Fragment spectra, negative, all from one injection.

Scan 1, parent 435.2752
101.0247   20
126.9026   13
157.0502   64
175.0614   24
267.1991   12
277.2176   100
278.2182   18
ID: Ion formula probably C25H39O6-. Eluted at 7.3 min.
Fragment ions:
  277.2176 C18H29O2-
  175.0614 C7H11O5-
  157.0502 C7H9O4-
  101.0247 C4H5O3-

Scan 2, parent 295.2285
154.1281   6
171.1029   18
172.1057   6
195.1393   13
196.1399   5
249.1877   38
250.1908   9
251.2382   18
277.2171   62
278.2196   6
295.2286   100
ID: C18H31O3-; most likely C18H32O3 as [M-H]-. No structure assigned. Class: Fatty Acyls. Eluted at 7.3 min.
Fragment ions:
  295.2286 precursor
  277.2171 C18H29O2- (loss of H2O)
  251.2382 C17H31O- (loss of CO2)
  195.1393 C12H19O2-
  171.1029 C9H15O3-

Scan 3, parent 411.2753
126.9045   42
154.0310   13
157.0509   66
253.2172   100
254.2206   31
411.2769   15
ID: Composition C23H39O6-; not identified further. Class: Fatty Acyls. Eluted at 7.4 min.
Fragment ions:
  411.2769 precursor
  253.2172 C16H29O2-
  157.0509 C7H9O4-

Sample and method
Organism: Asparagopsis taxiformis
Mass spectrometer: Bruker timsTOF
Study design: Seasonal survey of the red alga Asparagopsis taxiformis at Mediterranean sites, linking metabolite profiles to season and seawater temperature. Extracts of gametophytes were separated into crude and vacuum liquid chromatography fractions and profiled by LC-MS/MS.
Sample metadata: time: Summer; material: gametophyte thalli; sampling year: 2021; temp: 29; chromatography: Reversed phase; Phenomenex Kinetex C18 (50 x 2.1mm,1.7um)
Data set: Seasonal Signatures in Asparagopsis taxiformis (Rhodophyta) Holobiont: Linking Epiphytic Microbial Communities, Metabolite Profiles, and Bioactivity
